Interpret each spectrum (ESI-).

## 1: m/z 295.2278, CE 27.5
- Strong (above 33% of base peak): 295.228 [precursor],277.217 [C18H29O2- loss of H2O],171.102
- Weak (below 8%): 278.220,59.012,183.102,125.096,172.105
Annotation: [M-H]- of FA 18:2;O, C18H32O3; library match, given at the level the spectrum supports. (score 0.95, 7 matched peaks).

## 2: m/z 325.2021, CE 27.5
- Strong (above 33% of base peak): 209.118 [C12H17O3- loss of C6H12O2],307.191 [C18H27O4- loss of H2O]
- Medium (8-33%): 325.202 [precursor],197.118 [C11H17O3- loss of C7H12O2],185.117,127.075
- Weak (below 8%): 83.049,238.120,308.195,210.121
Annotation: Likely formula C18H30O5 ([M-H]-, ion C18H29O5-).

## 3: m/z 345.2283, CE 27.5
- Strong (above 33% of base peak): 303.218 [C16H31O5- loss of C2H2O],285.207 [C16H29O4- loss of C2H4O2]
- Medium (8-33%): 59.013,185.154 [C11H21O2- loss of C7H12O4],345.229 [precursor],257.212 [C15H29O3- loss of C3H4O3],304.221
- Weak (below 8%): 199.170 [C12H23O2- loss of C6H10O4],286.212,183.138
Annotation: The ion is C18H33O6-.

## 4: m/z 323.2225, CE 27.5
- Strong (above 33% of base peak): 305.212 [C19H29O3- loss of H2O]
- Medium (8-33%): 323.222 [precursor]
- Weak (below 8%): 306.215,261.222 [C18H29O- loss of CH2O3],59.014,197.118,165.128
Annotation: Likely formula C19H32O4 ([M-H]-, ion C19H31O4-).

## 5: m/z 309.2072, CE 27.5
- Strong (above 33% of base peak): 291.197 [C18H27O3- loss of H2O],211.133 [C12H19O3- loss of C6H10O]
- Medium (8-33%): 309.207 [precursor],185.118 [C10H17O3- loss of C8H12O],121.101,292.199,171.102
- Weak (below 8%): 125.096 [C8H13O- loss of C10H16O3],59.013,137.096
Annotation: The ion is C18H29O4-. Likely class: Fatty Acyls.

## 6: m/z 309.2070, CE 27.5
- Strong (above 33% of base peak): 197.118 [C11H17O3- loss of C7H12O],309.207 [precursor],111.080
- Medium (8-33%): 291.196 [C18H27O3- loss of H2O],209.154 [C13H21O2- loss of C5H8O2],211.134 [C12H19O3- loss of C6H10O],169.122
- Weak (below 8%): 198.121,251.166 [C15H23O3- loss of C3H6O],263.202 [C17H27O2- loss of CH2O2]
Annotation: The ion is C18H29O4-.

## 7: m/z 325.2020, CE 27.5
- Strong (above 33% of base peak): 227.128 [C12H19O4- loss of C6H10O],229.144 [C12H21O4- loss of C6H8O]
- Medium (8-33%): 199.133 [C11H19O3- loss of C7H10O2],197.118 [C11H17O3- loss of C7H12O2],215.128 [C11H19O4- loss of C7H10O],307.191 [C18H27O4- loss of H2O],151.112,153.127,127.075
- Weak (below 8%): 115.075
Annotation: Likely formula C18H30O5 ([M-H]-, ion C18H29O5-).

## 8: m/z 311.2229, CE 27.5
- Strong (above 33% of base peak): 311.223 [precursor],211.133 [C12H19O3- loss of C6H12O]
- Medium (8-33%): 293.212 [C18H29O3- loss of H2O],197.118 [C11H17O3- loss of C7H14O],129.091,181.123 [C11H17O2- loss of C7H14O2],59.012
- Weak (below 8%): 213.149 [C12H21O3- loss of C6H10O],99.081,113.096
Annotation: Likely formula C18H32O4 ([M-H]-, ion C18H31O4-).
Possible structures for C18H32O4 [M-H]- (probability): CCCCCC1OC1CC1OC1CCCCCCCC(=O)O 0.16; something else 0.84

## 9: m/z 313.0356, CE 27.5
- Strong (above 33% of base peak): 295.025,313.035 [precursor],267.030
- Medium (8-33%): 239.035,223.040,251.035,296.028
- Weak (below 8%): 211.040 [C13H7O3- loss of C3H2O4],195.044,268.033
Annotation: The ion is C16H9O7-.

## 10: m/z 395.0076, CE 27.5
- Strong (above 33% of base peak): 315.051 [C16H11O7- loss of SO3],271.025,300.027 [C15H8O7-•]
- Medium (8-33%): 255.030,243.030 [C13H7O5- loss of C3H4O5S],395.008 [precursor],316.054
- Weak (below 8%): 272.031,227.034,244.037
Annotation: Likely formula C16H12O10S ([M-H]-, ion C16H11O10S-).
Possible structures for C16H12O10S [M-H]- (probability): Persicarin, COc1cc(-c2oc3cc(O)cc(O)c3c(=O)c2OS(=O)(=O)O)ccc1O 0.07; COc1c(-c2ccc(O)c(OS(=O)(=O)O)c2)oc2cc(O)cc(O)c2c1=O (in silico) 0.07; Tamarixetin 3-O-sulfate, COc1ccc(-c2oc3cc(O)cc(O)c3c(=O)c2OS(=O)(=O)O)cc1O 0.05; something else 0.81

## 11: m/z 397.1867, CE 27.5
- Strong (above 33% of base peak): 397.187 [precursor],335.186 [C19H27O5- loss of CH2O3]
- Medium (8-33%): 257.155 [C17H21O2- loss of C3H8O6],379.176 [C20H27O7- loss of H2O],273.186 [C18H25O2- loss of C2H4O6],261.113 [C15H17O4- loss of C5H12O4]
- Weak (below 8%): 113.060,137.096,87.044,336.189
Annotation: Likely formula C20H30O8 ([M-H]-, ion C20H29O8-).

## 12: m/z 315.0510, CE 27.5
- Strong (above 33% of base peak): 315.051 [precursor],300.027 [C15H8O7-•]
- Medium (8-33%): 151.003,107.013,271.025
- Weak (below 8%): 83.013,63.023,301.030,164.011,71.012
Annotation: Level 2: Isorhamnetin | C16H12O7 | [M-H]- | COc1cc(-c2oc3cc(O)cc(O)c3c(=O)c2O)ccc1O The isomer Tamarixetin (COc1ccc(-c2oc3cc(O)cc(O)c3c(=O)c2O)cc1O) fits about as well.

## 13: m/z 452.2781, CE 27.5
- Strong (above 33% of base peak): 255.233 [C16H31O2- loss of C5H12NO5P]
- Medium (8-33%): 256.236,452.278 [precursor]
- Weak (below 8%): 78.958
Annotation: lysophosphatidylethanolamine; LPE 16:0; C21H44NO7P; [M-H]-. Branching and the place of the chain on the backbone are not determined.

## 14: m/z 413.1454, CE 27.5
- Strong (above 33% of base peak): 209.081 [C11H13O4-],179.034,194.058 [C10H10O4-•]
- Medium (8-33%): 161.023,353.124 [C17H21O8- loss of C2H4O2]
- Weak (below 8%): 210.085,59.013,180.038,195.061,151.039
Annotation: Likely formula C19H26O10 ([M-H]-, ion C19H25O10-).

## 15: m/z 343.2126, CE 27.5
- Strong (above 33% of base peak): 301.202 [C16H29O5- loss of C2H2O]
- Medium (8-33%): 59.013,343.213 [precursor],237.186 [C15H25O2- loss of C3H6O4],302.205,111.044
- Weak (below 8%): 265.181 [C16H25O3- loss of C2H6O3],83.049,283.191 [C16H27O4- loss of C2H4O2],191.180 [C14H23- loss of C4H8O6]
Annotation: Likely formula C18H32O6 ([M-H]-, ion C18H31O6-).

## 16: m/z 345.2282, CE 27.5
- Strong (above 33% of base peak): 303.218 [C16H31O5- loss of C2H2O]
- Medium (8-33%): 59.012,285.207 [C16H29O4- loss of C2H4O2],345.228 [precursor],129.091,257.212 [C15H29O3- loss of C3H4O3],304.221
- Weak (below 8%): 143.107,99.080,237.186
Annotation: The ion is C18H33O6-.

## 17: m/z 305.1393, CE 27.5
- Strong (above 33% of base peak): 305.140 [precursor],275.093 [C15H15O5- loss of C2H6],247.097 [C14H15O4- loss of C3H6O],232.074 [C13H12O4-•],203.034 [C11H7O4- loss of C6H14O],290.116 [C16H18O5-•]
- Medium (8-33%): 246.053,287.165,206.058 [C11H10O4-•],177.018
Annotation: Likely formula C17H22O5 ([M-H]-, ion C17H21O5-).

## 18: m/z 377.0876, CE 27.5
- Strong (above 33% of base peak): 345.061 [C17H13O8- loss of CH4O],285.040 [C15H9O6- loss of C3H8O3],299.020
- Medium (8-33%): 271.025,151.003,313.035 [C16H9O7- loss of C2H8O2],377.088 [precursor],314.043 [C16H10O7-•],242.021,178.998
Annotation: Likely formula C18H18O9 ([M-H]-, ion C18H17O9-).

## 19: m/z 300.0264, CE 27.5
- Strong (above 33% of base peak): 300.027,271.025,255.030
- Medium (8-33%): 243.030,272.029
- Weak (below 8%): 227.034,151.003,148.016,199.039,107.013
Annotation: No annotation.

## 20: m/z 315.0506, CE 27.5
- Strong (above 33% of base peak): 315.051 [precursor],300.027 [C15H8O7-•],271.025,255.030
- Medium (8-33%): 243.030 [C13H7O5- loss of C3H4O2],272.031
- Weak (below 8%): 244.037,227.034,301.031,254.021
Annotation: [M-H]-, C16H12O7, COc1c(-c2ccc(O)c(O)c2)oc2cc(O)cc(O)c2c1=O, 3-O-methylquercetin [level 2].

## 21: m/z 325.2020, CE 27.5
- Strong (above 33% of base peak): 227.128 [C12H19O4- loss of C6H10O]
- Medium (8-33%): 199.133 [C11H19O3- loss of C7H10O2],229.144 [C12H21O4- loss of C6H8O],307.192 [C18H27O4- loss of H2O],197.118 [C11H17O3- loss of C7H12O2]
- Weak (below 8%): 209.117,325.201 [precursor],215.128 [C11H19O4- loss of C7H10O],228.132,153.128 [C10H17O- loss of C8H12O4]
Annotation: Likely formula C18H30O5 ([M-H]-, ion C18H29O5-).

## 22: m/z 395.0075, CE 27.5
- Strong (above 33% of base peak): 315.051 [C16H11O7- loss of SO3]
- Medium (8-33%): 300.027 [C15H8O7-•],271.025,395.008 [precursor],255.030,316.054
- Weak (below 8%): 243.029 [C13H7O5- loss of C3H4O5S],272.031,301.030
Annotation: Likely formula C16H12O10S ([M-H]-, ion C16H11O10S-). Likely class: Flavonoids.
Possible structures for C16H12O10S [M-H]- (probability): Persicarin, COc1cc(-c2oc3cc(O)cc(O)c3c(=O)c2OS(=O)(=O)O)ccc1O 0.18; COc1cc(-c2oc3cc(O)cc(OS(=O)(=O)O)c3c(=O)c2O)ccc1O 0.07; Tamarixetin 3-O-sulfate, COc1ccc(-c2oc3cc(O)cc(O)c3c(=O)c2OS(=O)(=O)O)cc1O 0.03; something else 0.72

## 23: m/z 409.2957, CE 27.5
- Strong (above 33% of base peak): 213.149 [C12H21O3- loss of C12H20O2]
- Medium (8-33%): 195.138 [C12H19O2-],183.138 [C11H19O2-],409.295 [precursor]
- Weak (below 8%): 214.153,152.995,78.958
Annotation: The ion is C24H41O5-.

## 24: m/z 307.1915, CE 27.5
- Strong (above 33% of base peak): 289.181 [C18H25O3- loss of H2O],307.191 [precursor],245.191 [C17H25O- loss of CH2O3],209.118 [C12H17O3- loss of C6H10O]
- Medium (8-33%): 185.118 [C10H17O3- loss of C8H10O],191.143 [C13H19O- loss of C5H8O3],125.096,163.112 [C11H15O- loss of C7H12O3],137.096,207.102 [C12H15O3- loss of C6H12O]
Annotation: Likely formula C18H28O4 ([M-H]-, ion C18H27O4-).

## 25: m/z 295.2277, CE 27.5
- Strong (above 33% of base peak): 295.228 [precursor],277.217 [C18H29O2- loss of H2O]
- Medium (8-33%): 171.102,195.138
- Weak (below 8%): 278.220,59.012,183.102,113.096,57.033,125.096
Annotation: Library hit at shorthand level: FA 18:2;O | C18H32O3 | [M-H]-. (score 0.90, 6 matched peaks).

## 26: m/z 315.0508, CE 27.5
- Strong (above 33% of base peak): 315.051 [precursor],271.025,300.027 [C15H8O7-•]
- Medium (8-33%): 255.030,243.030 [C13H7O5- loss of C3H4O2],272.030
- Weak (below 8%): 227.035 [C13H7O4- loss of C3H4O3],301.031,244.036,148.016
Annotation: Level 2: 3-O-methylquercetin | C16H12O7 | [M-H]- | COc1c(-c2ccc(O)c(O)c2)oc2cc(O)cc(O)c2c1=O.

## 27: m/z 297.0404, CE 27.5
- Strong (above 33% of base peak): 279.030,297.040 [precursor],251.035
- Medium (8-33%): 223.039
- Weak (below 8%): 195.044 [C13H7O2- loss of C3H2O4],280.033,59.013,237.019,235.040,225.019
Annotation: The ion is C16H9O6-.

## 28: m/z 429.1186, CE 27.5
- Strong (above 33% of base peak): 429.119 [precursor],309.040 [C17H9O6- loss of C5H12O3],325.072 [C18H13O6- loss of C4H8O3],310.047,367.082 [C20H15O7- loss of C2H6O2]
- Medium (8-33%): 120.995,311.054,297.041 [C16H9O6- loss of C6H12O3]
- Weak (below 8%): 298.048,282.053
Annotation: Likely formula C22H22O9 ([M-H]-, ion C22H21O9-).
Possible structures for C22H22O9 [M-H]- (probability): Torosaflavone B, COc1ccc(-c2cc(=O)c3c(O)c(C4CC(O)C(O)C(C)O4)c(O)cc3o2)cc1O 0.21; Alternanthin, COc1cc(-c2cc(=O)c3c(O)c(C4CC(O)C(O)C(C)O4)c(O)cc3o2)ccc1O 0.15; COc1cc(O)c2c(=O)cc(-c3ccc(O)cc3O)oc2c1C1CC(O)C(O)C(C)O1 (in silico) 0.03; something else 0.61

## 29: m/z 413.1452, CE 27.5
- Strong (above 33% of base peak): 209.081 [C11H13O4-],179.034,194.058 [C10H10O4-•]
- Medium (8-33%): 161.023,59.013
- Weak (below 8%): 353.124 [C17H21O8- loss of C2H4O2],210.085,413.145 [precursor],180.037,151.039
Annotation: Likely formula C19H26O10 ([M-H]-, ion C19H25O10-). Likely class: Organooxygen compounds.

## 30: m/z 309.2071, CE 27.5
- Strong (above 33% of base peak): 197.118 [C11H17O3- loss of C7H12O]
- Medium (8-33%): 111.080,309.207 [precursor],291.197 [C18H27O3- loss of H2O],211.134 [C12H19O3- loss of C6H10O]
- Weak (below 8%): 169.123 [C10H17O2- loss of C8H12O2],263.201 [C17H27O2- loss of CH2O2],198.121,199.133,227.128
Annotation: The ion is C18H29O4-.

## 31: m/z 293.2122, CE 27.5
- Strong (above 33% of base peak): 275.201 [C18H27O2- loss of H2O],293.212 [precursor],171.102,121.101
- Medium (8-33%): 183.138
- Weak (below 8%): 276.205,231.211 [C17H27- loss of CH2O3],185.117,172.105,183.102
Annotation: C18H30O3, seen as [M-H]-: FA 18:3;O. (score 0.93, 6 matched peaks).

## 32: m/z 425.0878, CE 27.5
- Strong (above 33% of base peak): 425.088 [precursor],351.051 [C19H11O7- loss of C3H6O2],309.040 [C17H9O6- loss of C5H8O3],337.035
- Medium (8-33%): 325.072 [C18H13O6- loss of C4H4O3],299.056 [C16H11O6- loss of C6H6O3],284.033 [C15H8O6-•],336.027,311.056 [C17H11O6- loss of C5H6O3],310.047
Annotation: The ion is C22H17O9-.

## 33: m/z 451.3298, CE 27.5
- Strong (above 33% of base peak): 451.328 [precursor]
- Medium (8-33%): 83.049,225.160 [C12H21N2O2-],81.033 [C3H3N3-•]
- Weak (below 8%): 433.318 [C24H41N4O3- loss of H2O],224.176 [C12H22N3O-],333.229 [C18H29N4O2- loss of C6H14O2],96.959,207.150,125.071
Annotation: The ion is C24H43N4O4-.

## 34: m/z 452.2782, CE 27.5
- Strong (above 33% of base peak): 255.233 [C16H31O2- loss of C5H12NO5P]
- Medium (8-33%): 452.278 [precursor],78.958,256.236,196.037 [C5H11NO5P-]
- Weak (below 8%): 140.011,214.048
Annotation: Lipid: LPE 16:0 (C21H44NO7P, [M-H]-).

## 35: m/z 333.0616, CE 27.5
- Strong (above 33% of base peak): 315.051 [C16H11O7- loss of H2O],255.030,284.032 [C15H8O6-•],283.025
- Medium (8-33%): 151.003,227.035 [C13H7O4- loss of C3H6O4],285.039,256.036,333.061 [precursor],178.998
Annotation: Likely formula C16H14O8 ([M-H]-, ion C16H13O8-).
Possible structures for C16H14O8 [M-H]- (probability): COC1(c2ccc(O)cc2)Oc2cc(O)cc(O)c2C(=O)C1(O)O 0.12; COC1(O)C(=O)c2c(O)cc(O)cc2OC1(O)c1ccc(O)cc1 (in silico) 0.07; COC1(O)C(=O)c2c(O)cc(O)cc2OC1c1ccc(O)c(O)c1 0.03; COC(c1ccc(O)c(O)c1)C1(O)Oc2cc(O)cc(O)c2C1=O (in silico) 0.03; something else 0.75

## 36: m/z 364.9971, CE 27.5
- Strong (above 33% of base peak): 285.040 [C15H9O6- loss of SO3]
- Medium (8-33%): 229.050 [C13H9O4- loss of C2O5S]
- Weak (below 8%): 286.044,257.045 [C14H9O5- loss of CO4S],364.997 [precursor],187.039,185.060,227.034,93.033,211.039
Annotation: Likely formula C15H10O9S ([M-H]-, ion C15H9O9S-).

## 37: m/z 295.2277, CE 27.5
- Strong (above 33% of base peak): 295.228 [precursor]
- Medium (8-33%): 277.217 [C18H29O2- loss of H2O],195.138 [C12H19O2- loss of C6H12O],171.102
- Weak (below 8%): 59.012,278.220,113.096,183.102,277.186,57.033
Annotation: FA 18:2;O, C18H32O3, [M-H]- (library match). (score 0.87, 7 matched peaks).

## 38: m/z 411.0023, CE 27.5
- Strong (above 33% of base peak): 331.046 [C16H11O8- loss of SO3]
- Medium (8-33%): 316.022 [C15H8O8-•],332.049
- Weak (below 8%): 151.003,299.020,271.025,165.990,178.998,152.011,110.000
Annotation: Likely formula C16H12O11S ([M-H]-, ion C16H11O11S-).
Possible structures for C16H12O11S [M-H]- (probability): COc1c(O)cc(-c2oc3cc(O)cc(O)c3c(=O)c2OS(=O)(=O)O)cc1O (in silico) 0.09; COc1cc(-c2oc3cc(O)cc(O)c3c(=O)c2OS(=O)(=O)O)cc(O)c1O (in silico) 0.03; something else 0.88

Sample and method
Study organism: Oenanthe javanica
Instrument: Q Exactive
Study: Reference metabolome of Oenanthe javanica, several tissues, redundant spectra removed
